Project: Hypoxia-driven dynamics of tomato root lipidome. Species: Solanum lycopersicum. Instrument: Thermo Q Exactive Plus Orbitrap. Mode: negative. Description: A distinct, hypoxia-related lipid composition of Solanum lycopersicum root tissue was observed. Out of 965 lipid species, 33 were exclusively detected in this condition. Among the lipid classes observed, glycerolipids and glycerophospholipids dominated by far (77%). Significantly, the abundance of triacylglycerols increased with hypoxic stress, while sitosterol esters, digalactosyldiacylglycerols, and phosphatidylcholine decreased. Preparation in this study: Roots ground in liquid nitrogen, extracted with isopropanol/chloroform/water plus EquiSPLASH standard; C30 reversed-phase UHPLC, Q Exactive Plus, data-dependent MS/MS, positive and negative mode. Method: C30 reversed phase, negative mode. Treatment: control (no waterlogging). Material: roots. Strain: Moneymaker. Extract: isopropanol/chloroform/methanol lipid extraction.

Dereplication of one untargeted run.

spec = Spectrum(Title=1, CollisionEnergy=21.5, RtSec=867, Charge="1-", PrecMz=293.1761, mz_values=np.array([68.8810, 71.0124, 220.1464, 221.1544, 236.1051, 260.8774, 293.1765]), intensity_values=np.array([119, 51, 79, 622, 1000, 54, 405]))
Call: C17H25O4-; most likely C17H26O4 as [M-H]-. No structure assigned.
Annotated peaks: 221.1544 C14H21O2- loss of C3H4O2; 236.1051 C13H16O4-•; 293.1765 precursor
Possible structures for C17H26O4 [M-H]- (probability): 0.37 CC(C)(C)C1=CC(O)(CCC(=O)O)C=C(C(C)(C)C)C1=O; 0.04 CCOC(=O)C1=CC(O)(C(C)(C)C)C(=O)C(C(C)(C)C)=C1; 0.04 (3,5-ditert-butyl-4-hydroxyphenyl) 3-hydroxypropanoate, CC(C)(C)c1cc(OC(=O)CCO)cc(C(C)(C)C)c1O; 0.55 none of these

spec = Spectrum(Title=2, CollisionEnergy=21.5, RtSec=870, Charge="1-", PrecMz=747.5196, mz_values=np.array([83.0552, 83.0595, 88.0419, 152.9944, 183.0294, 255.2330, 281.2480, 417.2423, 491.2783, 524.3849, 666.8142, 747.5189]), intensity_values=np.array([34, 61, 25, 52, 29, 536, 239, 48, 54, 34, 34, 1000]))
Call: phosphatidylglycerol (or its isomer BMP); PG 16:0_18:1; C40H77O10P; [M-H]-.
Annotated peaks: 183.0294 C8H7O5-; 255.2330 C16H31O2-; 281.2480 C18H33O2-; 417.2423 C21H38O6P-; 491.2783 C24H44O8P-; 747.5189 precursor

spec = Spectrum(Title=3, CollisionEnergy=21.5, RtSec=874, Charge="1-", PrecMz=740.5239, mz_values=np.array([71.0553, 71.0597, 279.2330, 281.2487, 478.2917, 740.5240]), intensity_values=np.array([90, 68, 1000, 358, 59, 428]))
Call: C41H75NO8P-; most likely C41H76NO8P as [M-H]-. No structure assigned.
Annotated peaks: 279.2330 C18H31O2-; 281.2487 C18H33O2-; 740.5240 precursor

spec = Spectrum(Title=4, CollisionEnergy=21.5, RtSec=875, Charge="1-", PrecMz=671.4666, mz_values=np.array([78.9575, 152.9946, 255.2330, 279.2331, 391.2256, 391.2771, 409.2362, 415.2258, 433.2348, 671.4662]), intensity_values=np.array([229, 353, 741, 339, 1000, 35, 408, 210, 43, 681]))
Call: phosphatidic acid; PA 16:0_18:2; C37H69O8P; [M-H]-.
Annotated peaks: 255.2330 C16H31O2-; 279.2331 C18H31O2-; 391.2256 C19H36O6P-; 409.2362 C19H38O7P-; 415.2258 C21H36O6P-; 433.2348 C21H38O7P-; 671.4662 precursor

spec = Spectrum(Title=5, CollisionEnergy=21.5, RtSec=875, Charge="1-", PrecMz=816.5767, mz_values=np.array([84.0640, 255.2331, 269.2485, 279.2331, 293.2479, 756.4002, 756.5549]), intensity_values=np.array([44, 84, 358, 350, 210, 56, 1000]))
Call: PC 17:0_18:2, C43H82NO8P, [M+HCOO]-; phosphatidylcholine by its class-specific fragments.
Annotated peaks: 255.2331 C16H31O2-; 269.2485 C17H33O2-; 279.2331 C18H31O2-; 293.2479 C19H33O2-; 756.5549 C42H79NO8P- loss of C2H4O2

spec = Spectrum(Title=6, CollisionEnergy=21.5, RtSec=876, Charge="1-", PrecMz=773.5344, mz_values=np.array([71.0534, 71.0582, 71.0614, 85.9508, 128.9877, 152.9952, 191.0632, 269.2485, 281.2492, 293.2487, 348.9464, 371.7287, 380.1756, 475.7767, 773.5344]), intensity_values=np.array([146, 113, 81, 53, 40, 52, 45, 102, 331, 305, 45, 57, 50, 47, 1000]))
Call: Lipid: PG 18:1_18:1 (C42H79O10P, [M-H]-).
Annotated peaks: 152.9952 C3H6O5P-; 269.2485 C17H33O2-; 281.2492 C18H33O2-; 293.2487 C19H33O2-; 380.1756 C20H29O5P-•; 773.5344 precursor

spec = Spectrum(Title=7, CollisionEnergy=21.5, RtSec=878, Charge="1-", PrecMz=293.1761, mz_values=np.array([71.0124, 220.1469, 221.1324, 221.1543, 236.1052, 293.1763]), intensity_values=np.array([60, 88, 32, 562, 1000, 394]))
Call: The ion is C17H25O4-.
Annotated peaks: 221.1543 C14H21O2- loss of C3H4O2; 236.1052 C13H16O4-•; 293.1763 precursor

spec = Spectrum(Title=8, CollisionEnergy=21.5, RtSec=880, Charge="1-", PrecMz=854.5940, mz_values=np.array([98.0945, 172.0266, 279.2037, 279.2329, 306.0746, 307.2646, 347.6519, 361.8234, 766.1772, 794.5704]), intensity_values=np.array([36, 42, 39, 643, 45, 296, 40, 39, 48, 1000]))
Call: Fragments are those of a phosphatidylcholine. Mass fits PC 18:2_20:2, C46H84NO8P, as [M+HCOO]-. Chain lengths come from the fragments; sn-positions and double-bond positions are open.
Annotated peaks: 279.2329 C18H31O2-; 306.0746 C11H17NO7P-; 307.2646 C20H35O2-; 794.5704 C45H81NO8P- loss of C2H4O2

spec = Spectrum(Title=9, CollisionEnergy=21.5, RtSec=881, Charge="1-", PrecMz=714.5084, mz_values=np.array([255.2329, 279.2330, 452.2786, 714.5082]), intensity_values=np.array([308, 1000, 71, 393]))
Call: phosphatidylethanolamine; PE 16:0_18:2; C39H74NO8P; [M-H]-.
Annotated peaks: 255.2329 C16H31O2-; 279.2330 C18H31O2-; 452.2786 C21H43NO7P-; 714.5082 precursor

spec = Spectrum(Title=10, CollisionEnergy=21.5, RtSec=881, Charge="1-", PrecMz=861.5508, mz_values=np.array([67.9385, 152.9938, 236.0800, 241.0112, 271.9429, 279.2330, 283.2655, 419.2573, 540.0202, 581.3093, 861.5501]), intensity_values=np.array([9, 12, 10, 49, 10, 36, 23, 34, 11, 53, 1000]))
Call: Level 3: PI 18:0_18:2 | C45H83O13P | [M-H]-.
Annotated peaks: 241.0112 C6H10O8P-; 279.2330 C18H31O2-; 419.2573 C21H40O6P-; 581.3093 C27H50O11P-; 861.5501 precursor

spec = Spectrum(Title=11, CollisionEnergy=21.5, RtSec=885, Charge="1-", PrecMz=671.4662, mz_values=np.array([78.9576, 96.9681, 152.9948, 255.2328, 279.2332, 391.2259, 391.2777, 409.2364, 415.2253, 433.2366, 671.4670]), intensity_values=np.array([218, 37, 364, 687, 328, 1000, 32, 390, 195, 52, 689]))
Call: PA 16:0_18:2, C37H69O8P, [M-H]-; phosphatidic acid by its class-specific fragments. Double-bond positions are not determined.
Annotated peaks: 152.9948 C3H6O5P-; 255.2328 C16H31O2-; 279.2332 C18H31O2-; 391.2259 C19H36O6P-; 409.2364 C19H38O7P-; 415.2253 C21H36O6P-; 433.2366 C21H38O7P-; 671.4670 precursor

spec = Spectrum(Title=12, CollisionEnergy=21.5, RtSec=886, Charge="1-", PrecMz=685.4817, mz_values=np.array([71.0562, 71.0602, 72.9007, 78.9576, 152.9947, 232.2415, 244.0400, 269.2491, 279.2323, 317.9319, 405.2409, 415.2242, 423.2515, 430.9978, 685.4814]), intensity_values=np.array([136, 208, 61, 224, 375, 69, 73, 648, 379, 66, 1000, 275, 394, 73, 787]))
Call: phosphatidic acid; PA 17:0_18:2; C38H71O8P; [M-H]-.
Annotated peaks: 269.2491 C17H33O2-; 279.2323 C18H31O2-; 405.2409 C20H38O6P-; 423.2515 C20H40O7P-; 685.4814 precursor

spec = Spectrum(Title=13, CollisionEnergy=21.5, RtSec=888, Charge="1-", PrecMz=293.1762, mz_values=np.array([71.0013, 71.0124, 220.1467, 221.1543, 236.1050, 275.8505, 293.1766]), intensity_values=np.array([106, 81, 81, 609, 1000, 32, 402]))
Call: C17H25O4-; most likely C17H26O4 as [M-H]-. No structure assigned.
Annotated peaks: 221.1543 C14H21O2- loss of C3H4O2; 236.1050 C13H16O4-•; 293.1766 precursor
Possible structures for C17H26O4 [M-H]- (probability): 0.37 CC(C)(C)C1=CC(O)(CCC(=O)O)C=C(C(C)(C)C)C1=O; 0.04 CCOC(=O)C1=CC(O)(C(C)(C)C)C(=O)C(C(C)(C)C)=C1; 0.04 (3,5-ditert-butyl-4-hydroxyphenyl) 3-hydroxypropanoate, CC(C)(C)c1cc(OC(=O)CCO)cc(C(C)(C)C)c1O; 0.55 none of these

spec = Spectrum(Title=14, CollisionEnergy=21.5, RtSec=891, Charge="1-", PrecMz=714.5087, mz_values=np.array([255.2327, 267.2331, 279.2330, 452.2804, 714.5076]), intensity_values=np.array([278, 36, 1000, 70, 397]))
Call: C39H73NO8P-; most likely C39H74NO8P as [M-H]-. No structure assigned.
Annotated peaks: 255.2327 C16H31O2-; 279.2330 C18H31O2-; 714.5076 precursor

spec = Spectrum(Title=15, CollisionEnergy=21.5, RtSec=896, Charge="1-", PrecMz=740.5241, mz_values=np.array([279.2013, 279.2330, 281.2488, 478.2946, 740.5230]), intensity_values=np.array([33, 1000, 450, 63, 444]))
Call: Level 3: PE 18:1_18:2 | C41H76NO8P | [M-H]-.
Annotated peaks: 279.2330 C18H31O2-; 281.2488 C18H33O2-; 478.2946 C23H45NO7P-; 740.5230 precursor

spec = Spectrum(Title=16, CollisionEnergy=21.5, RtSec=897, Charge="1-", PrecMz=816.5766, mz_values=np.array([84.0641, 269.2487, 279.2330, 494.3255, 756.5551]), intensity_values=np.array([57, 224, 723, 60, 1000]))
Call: Lipid: PC 17:0_18:2 (C43H82NO8P, [M+HCOO]-).
Annotated peaks: 269.2487 C17H33O2-; 279.2330 C18H31O2-; 494.3255 C24H49NO7P-; 756.5551 C42H79NO8P- loss of C2H4O2

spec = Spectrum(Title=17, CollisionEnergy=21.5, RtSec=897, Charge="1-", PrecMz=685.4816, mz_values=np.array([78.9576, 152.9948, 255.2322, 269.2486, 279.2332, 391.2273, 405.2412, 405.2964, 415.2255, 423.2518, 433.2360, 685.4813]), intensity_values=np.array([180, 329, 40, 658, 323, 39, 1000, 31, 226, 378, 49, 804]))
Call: phosphatidic acid; PA 17:0_18:2; C38H71O8P; [M-H]-.
Annotated peaks: 255.2322 C16H31O2-; 269.2486 C17H33O2-; 279.2332 C18H31O2-; 405.2412 C20H38O6P-; 415.2255 C21H36O6P-; 423.2518 C20H40O7P-; 433.2360 C21H38O7P-; 685.4813 precursor

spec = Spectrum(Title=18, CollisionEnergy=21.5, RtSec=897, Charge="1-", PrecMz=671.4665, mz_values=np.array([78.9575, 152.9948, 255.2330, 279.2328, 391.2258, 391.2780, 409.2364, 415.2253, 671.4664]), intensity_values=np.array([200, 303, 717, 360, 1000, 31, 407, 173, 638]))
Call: Lipid: PA 16:0_18:2 (C37H69O8P, [M-H]-). Double-bond positions are not determined.
Annotated peaks: 255.2330 C16H31O2-; 279.2328 C18H31O2-; 391.2258 C19H36O6P-; 409.2364 C19H38O7P-; 415.2253 C21H36O6P-; 671.4664 precursor
